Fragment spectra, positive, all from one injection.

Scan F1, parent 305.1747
145.1015 318 C11H13+
157.1012 294 C12H13+
159.1170 296 C12H15+
171.1167 309 C13H15+
185.1330 271 C14H17+
241.1592 333 C17H21O+ (CH2O2 + H2O lost)
245.1540 431 C16H21O2+ (C2H4O2 lost)
259.1696 619 C17H23O2+ (CH2O2 lost)
287.1644 740 C18H23O3+ (H2O lost)
305.1745 999 precursor
-> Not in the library, but it fragments like parthenolide (C=C1C(=O)OC2C1CCC(C)=CCCC1(C)OC21) offset by +56.0262 = +C3H4O. That gives C18H24O4 ([M+H]+). The link is tentative. RT = 531 s

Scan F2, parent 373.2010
119.0856 165 C9H11+
145.1013 165 C11H13+
171.1167 228 C13H15+
239.1428 228 C17H19O+
309.1848 275 C21H25O2+ (CH2O2 + H2O lost)
327.1588 190 C20H23O4+ (C2H6O lost)
327.1951 230 C21H27O3+ (CH2O2 lost)
337.1803 195 C22H25O3+ (2 H2O lost)
355.1895 427 C22H27O4+ (H2O lost)
373.2007 999 precursor
-> Composition C22H29O5+; not identified further. RT = 523 s

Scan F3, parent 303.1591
145.1014 257 C11H13+
157.1014 249 C12H13+
171.1169 291 C13H15+
197.1327 260 C15H17+
225.1279 247 C16H17O+ (C2H6O3 lost)
243.1378 349 C16H19O2+ (C2H4O2 lost)
257.1540 507 C17H21O2+ (CH2O2 lost)
285.1487 535 C18H21O3+ (H2O lost)
285.1848 399
303.1590 999 precursor
-> Composition C18H23O4+; not identified further. RT = 519 s

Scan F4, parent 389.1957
157.1016 173 C12H13+
183.1174 145 C14H15+
283.1689 162 C19H23O2+
311.1642 245 C20H23O3+ (C2H6O3 lost)
325.1808 163 C21H25O3+ (CH2O2 + H2O lost)
329.1744 175 C20H25O4+ (C2H4O2 lost)
343.1907 251 C21H27O4+ (CH2O2 lost)
353.1742 192 C22H25O4+ (2 H2O lost)
371.1851 287 C22H27O5+ (H2O lost)
389.1951 999 precursor
-> Composition C22H29O6+; not identified further. RT = 521 s

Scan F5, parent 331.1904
157.1013 167 C12H13+
171.1168 171 C13H15+
225.1627 174
267.1744 235 C19H23O+ (CH2O2 + H2O lost)
271.1694 280 C18H23O2+ (C2H4O2 lost)
285.1848 389 C19H25O2+ (CH2O2 lost)
295.1690 178 C20H23O2+ (2 H2O lost)
313.1437 272
313.1801 577 C20H25O3+ (H2O lost)
331.1905 999 precursor
-> Composition C20H27O4+; not identified further. RT = 522 s

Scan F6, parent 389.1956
133.1014 159 C10H13+
145.1017 173 C11H13+
209.1331 159 C16H17+
297.1848 168 C20H25O2+ (C2H4O4 lost)
311.1642 196 C20H23O3+ (C2H6O3 lost)
325.1797 232 C21H25O3+ (CH2O2 + H2O lost)
343.1913 172 C21H27O4+ (CH2O2 lost)
353.2106 173
371.1853 328 C22H27O5+ (H2O lost)
389.1980 999 precursor
-> Composition C22H29O6+; not identified further. RT = 515 s

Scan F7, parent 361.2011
107.0856 273 C8H11+
269.1536 278 C18H21O2+ (C3H8O3 lost)
283.1690 375 C19H23O2+ (C2H6O3 lost)
297.1854 363 C20H25O2+ (CH2O2 + H2O lost)
301.1806 290 C19H25O3+ (C2H4O2 lost)
315.1588 297 C19H23O4+ (C2H6O lost)
315.1955 441 C20H27O3+ (CH2O2 lost)
343.1532 350
343.1907 500 C21H27O4+ (H2O lost)
361.2005 999 precursor
-> Composition C21H29O5+; not identified further. RT = 530 s

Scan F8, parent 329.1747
100.1121 126
145.1014 123 C11H13+
171.1168 131 C13H15+
195.1169 125 C15H15+
197.1324 137 C15H17+
209.1321 158 C16H17+
269.1540 210 C18H21O2+ (C2H4O2 lost)
283.1694 316 C19H23O2+ (CH2O2 lost)
311.1641 316 C20H23O3+ (H2O lost)
329.1740 999 precursor
-> Composition C20H25O4+; not identified further. RT = 515 s

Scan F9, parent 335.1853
119.0855 412 C9H11+
133.1010 361 C10H13+
159.1169 409 C12H15+
173.1326 377 C13H17+
257.1536 367 C17H21O2+ (C2H6O3 lost)
271.1696 720 C18H23O2+ (CH2O2 + H2O lost)
289.1802 565 C18H25O3+ (CH2O2 lost)
299.1640 411 C19H23O3+ (2 H2O lost)
317.1748 845 C19H25O4+ (H2O lost)
335.1853 999 precursor
-> Composition C19H27O5+; not identified further. RT = 518 s

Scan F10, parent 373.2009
119.0856 98 C9H11+
157.1014 127 C12H13+
171.1167 125 C13H15+
295.1696 128 C20H23O2+ (C2H6O3 lost)
309.1854 128 C21H25O2+ (CH2O2 + H2O lost)
327.1949 181 C21H27O3+ (CH2O2 lost)
337.1797 131 C22H25O3+ (2 H2O lost)
355.1526 111
355.1906 219 C22H27O4+ (H2O lost)
373.2001 999 precursor
-> Composition C22H29O5+; not identified further. RT = 529 s

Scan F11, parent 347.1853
171.1167 241 C13H15+
241.1590 230 C17H21O+
269.1541 213 C18H21O2+ (C2H6O3 lost)
283.1697 419 C19H23O2+ (CH2O2 + H2O lost)
287.1644 237 C18H23O3+ (C2H4O2 lost)
301.1801 406 C19H25O3+ (CH2O2 lost)
311.1642 278 C20H23O3+ (2 H2O lost)
315.1587 258 C19H23O4+ (CH4O lost)
329.1751 617 C20H25O4+ (H2O lost)
347.1854 999 precursor
-> Composition C20H27O5+; not identified further. RT = 527 s

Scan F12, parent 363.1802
145.1013 325 C11H13+
211.1487 285 C16H19+
257.1546 332 C17H21O2+
285.1484 379 C18H21O3+ (C2H6O3 lost)
299.1638 556 C19H23O3+ (CH2O2 + H2O lost)
317.1751 450 C19H25O4+ (CH2O2 lost)
327.1588 376 C20H23O4+ (2 H2O lost)
345.1696 674 C20H25O5+ (H2O lost)
345.2075 403
363.1795 999 precursor
-> Ion C20H27O6+, likely [M+H]+ of C20H26O6; structure open. RT = 516 s

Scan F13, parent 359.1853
183.1173 117 C14H15+
211.1117 105 C15H15O+
225.1274 107 C16H17O+
267.1741 108 C19H23O+ (C2H4O4 lost)
295.1692 118 C20H23O2+ (CH2O2 + H2O lost)
299.1640 125 C19H23O3+ (C2H4O2 lost)
313.1796 179 C20H25O3+ (CH2O2 lost)
341.1748 269 C21H25O4+ (H2O lost)
341.2119 99
359.1845 999 precursor
-> Composition C21H27O5+; not identified further. RT = 523 s

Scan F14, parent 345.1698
157.1014 253 C12H13+
171.1165 206 C13H15+
225.1270 246 C16H17O+
239.1434 244 C17H19O+
267.1400 209
285.1483 249 C18H21O3+ (C2H4O2 lost)
299.1644 330 C19H23O3+ (CH2O2 lost)
327.1612 292
327.1916 273
345.1689 999 precursor
-> Composition C20H25O5+; not identified further. RT = 527 s

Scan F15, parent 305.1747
157.1012 289 C12H13+
159.1173 259 C12H15+
185.1326 254 C14H17+
199.1487 268 C15H19+
241.1587 272 C17H21O+ (CH2O2 + H2O lost)
245.1536 314 C16H21O2+ (C2H4O2 lost)
259.1696 591 C17H23O2+ (CH2O2 lost)
269.1542 277 C18H21O2+ (2 H2O lost)
287.1643 597 C18H23O3+ (H2O lost)
305.1746 999 precursor
-> Composition C18H25O4+; not identified further. RT = 525 s

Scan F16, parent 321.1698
133.1012 278 C10H13+
145.1013 316 C11H13+
243.1375 306 C16H19O2+ (C2H6O3 lost)
257.1536 465 C17H21O2+ (CH2O2 + H2O lost)
275.1644 410 C17H23O3+ (CH2O2 lost)
285.1482 336 C18H21O3+ (2 H2O lost)
285.1848 314
303.1592 590 C18H23O4+ (H2O lost)
303.1955 385
321.1689 999 precursor
-> Ion C18H25O5+, likely [M+H]+ of C18H24O5; structure open. RT = 528 s

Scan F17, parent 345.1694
197.1325 153 C15H17+
267.1377 146 C18H19O2+ (C2H6O3 lost)
281.1542 180 C19H21O2+ (CH2O2 + H2O lost)
285.1490 217 C18H21O3+ (C2H4O2 lost)
299.1639 277 C19H23O3+ (CH2O2 lost)
299.2007 176
309.1481 142 C20H21O3+ (2 H2O lost)
327.1592 335 C20H23O4+ (H2O lost)
327.1960 260
345.1685 999 precursor
-> Composition C20H25O5+; not identified further. RT = 520 s

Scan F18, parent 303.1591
133.1012 177 C10H13+
157.1015 203 C12H13+
159.1173 181 C12H15+
171.1168 267 C13H15+
197.1328 252 C15H17+
243.1370 232
257.1542 453 C17H21O2+ (CH2O2 lost)
285.1490 464 C18H21O3+ (H2O lost)
285.1848 294
303.1592 999 precursor
-> Composition C18H23O4+; not identified further. RT = 525 s

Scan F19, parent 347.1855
107.0855 292 C8H11+
171.1166 270 C13H15+
269.1539 332 C18H21O2+ (C2H6O3 lost)
283.1696 620 C19H23O2+ (CH2O2 + H2O lost)
287.1641 320 C18H23O3+ (C2H4O2 lost)
297.1489 256 C19H21O3+ (CH6O2 lost)
301.1798 432 C19H25O3+ (CH2O2 lost)
311.1643 335 C20H23O3+ (2 H2O lost)
329.1750 762 C20H25O4+ (H2O lost)
347.1848 999 precursor
-> Composition C20H27O5+; not identified further. RT = 514 s

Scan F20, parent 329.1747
145.1015 140 C11H13+
171.1168 134 C13H15+
209.1328 134 C16H17+
223.1484 129 C17H19+
237.1643 135 C18H21+ (C2H4O4 lost)
265.1589 167 C19H21O+ (CH2O2 + H2O lost)
269.1536 190 C18H21O2+ (C2H4O2 lost)
283.1692 321 C19H23O2+ (CH2O2 lost)
311.1642 320 C20H23O3+ (H2O lost)
329.1741 999 precursor
-> Composition C20H25O4+; not identified further. RT = 524 s

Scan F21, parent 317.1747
171.1165 243 C13H15+
197.1327 222 C15H17+
211.1129 214
211.1485 268 C16H19+
253.1585 209 C18H21O+ (CH2O2 + H2O lost)
257.1540 256 C17H21O2+ (C2H4O2 lost)
271.1696 543 C18H23O2+ (CH2O2 lost)
281.1542 211 C19H21O2+ (2 H2O lost)
299.1650 516 C19H23O3+ (H2O lost)
317.1750 999 precursor
-> Composition C19H25O4+; not identified further. RT = 526 s

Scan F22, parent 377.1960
133.1010 298 C10H13+
183.1169 265 C14H15+
271.1695 265 C18H23O2+
299.1647 390 C19H23O3+ (C2H6O3 lost)
317.1752 273 C19H25O4+ (C2H4O2 lost)
331.1909 449 C20H27O4+ (CH2O2 lost)
341.1750 322 C21H25O4+ (2 H2O lost)
345.1703 270 C20H25O5+ (CH4O lost)
359.1855 579 C21H27O5+ (H2O lost)
377.1964 999 precursor
-> Composition C21H29O6+; not identified further. RT = 521 s

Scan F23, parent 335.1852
107.0856 340 C8H11+
159.1171 319 C12H15+
229.1588 318 C16H21O+
257.1537 469 C17H21O2+ (C2H6O3 lost)
271.1697 314 C18H23O2+ (CH2O2 + H2O lost)
275.1645 313 C17H23O3+ (C2H4O2 lost)
289.1798 359 C18H25O3+ (CH2O2 lost)
299.1639 296 C19H23O3+ (2 H2O lost)
317.1748 608 C19H25O4+ (H2O lost)
335.1850 999 precursor
-> Composition C19H27O5+; not identified further. RT = 531 s

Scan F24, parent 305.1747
157.1011 229 C12H13+
171.1167 209 C13H15+
199.1483 250 C15H19+
228.1962 595
241.1589 259 C17H21O+ (CH2O2 + H2O lost)
245.1534 329 C16H21O2+ (C2H4O2 lost)
259.1688 421 C17H23O2+ (CH2O2 lost)
269.1543 228 C18H21O2+ (2 H2O lost)
287.1642 699 C18H23O3+ (H2O lost)
305.1748 999 precursor
-> Composition C18H25O4+; not identified further. RT = 517 s

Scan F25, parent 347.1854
107.0856 187 C8H11+
157.1010 215 C12H13+
159.1171 260 C12H15+
269.1538 255 C18H21O2+ (C2H6O3 lost)
283.1696 326 C19H23O2+ (CH2O2 + H2O lost)
287.1650 257 C18H23O3+ (C2H4O2 lost)
301.1804 378 C19H25O3+ (CH2O2 lost)
311.1639 241 C20H23O3+ (2 H2O lost)
329.1748 507 C20H25O4+ (H2O lost)
347.1851 999 precursor
-> Composition C20H27O5+; not identified further. RT = 521 s

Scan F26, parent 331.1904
133.1012 204 C10H13+
171.1169 167 C13H15+
183.1171 253 C14H15+
211.1118 173 C15H15O+
271.1695 255 C18H23O2+ (C2H4O2 lost)
285.1492 241 C18H21O3+ (C2H6O lost)
285.1853 357 C19H25O2+ (CH2O2 lost)
313.1427 213
313.1803 489 C20H25O3+ (H2O lost)
331.1904 999 precursor
-> Composition C20H27O4+; not identified further. RT = 528 s

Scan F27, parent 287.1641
83.0494 119 C5H7O+
145.1012 118 C11H13+
161.0963 260 C11H13O+
203.1065 139 C13H15O2+ (C5H8O lost)
227.1434 197 C16H19O+ (C2H4O2 lost)
241.1583 178 C17H21O+ (CH2O2 lost)
245.1535 304 C16H21O2+ (C2H2O lost)
269.1175 229
269.1539 277 C18H21O2+ (H2O lost)
287.1643 999 precursor
-> Composition C18H23O3+; not identified further. RT = 518 s

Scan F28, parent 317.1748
111.0440 240 C6H7O2+
133.1010 234 C10H13+
197.1327 253 C15H17+
253.1586 263 C18H21O+ (CH2O2 + H2O lost)
257.1271 333
257.1545 248 C17H21O2+ (C2H4O2 lost)
271.1696 579 C18H23O2+ (CH2O2 lost)
299.1283 235
299.1646 515 C19H23O3+ (H2O lost)
317.1750 999 precursor
-> Composition C19H25O4+; not identified further. RT = 513 s

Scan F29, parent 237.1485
109.0648 143 C7H9O+
135.0804 69 C9H11O+
137.0960 54 C9H13O+
163.0754 93 C10H11O2+ (C4H10O lost)
173.1326 110 C13H17+ (CH2O2 + H2O lost)
191.1431 999 C13H19O+ (CH2O2 lost)
193.1587 125 C13H21O+ (CO2 lost)
201.1274 86 C14H17O+ (2 H2O lost)
219.1381 300 C14H19O2+ (H2O lost)
237.1484 187 precursor
-> Ion C14H21O3+, likely [M+H]+ of C14H20O3; structure open. RT = 520 s

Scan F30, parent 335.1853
107.0855 313 C8H11+
229.1582 315 C16H21O+
233.1171 480 C14H17O3+
257.1538 385 C17H21O2+ (C2H6O3 lost)
271.1694 508 C18H23O2+ (CH2O2 + H2O lost)
275.1640 284 C17H23O3+ (C2H4O2 lost)
289.1798 353 C18H25O3+ (CH2O2 lost)
299.1646 332 C19H23O3+ (2 H2O lost)
317.1750 744 C19H25O4+ (H2O lost)
335.1854 999 precursor
-> Composition C19H27O5+; not identified further. RT = 524 s

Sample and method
Source given for the study: environmental samples
Mass spectrometer: Q Exactive
Study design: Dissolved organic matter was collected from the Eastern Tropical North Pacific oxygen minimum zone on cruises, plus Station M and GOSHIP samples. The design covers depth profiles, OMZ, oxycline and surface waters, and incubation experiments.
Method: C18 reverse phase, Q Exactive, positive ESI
Extract: solid phase extraction (PPL), methanol
Material: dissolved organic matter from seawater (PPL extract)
Study: Lab ETNP 2017 and 2018
Tags: DOM, marine metabolomes
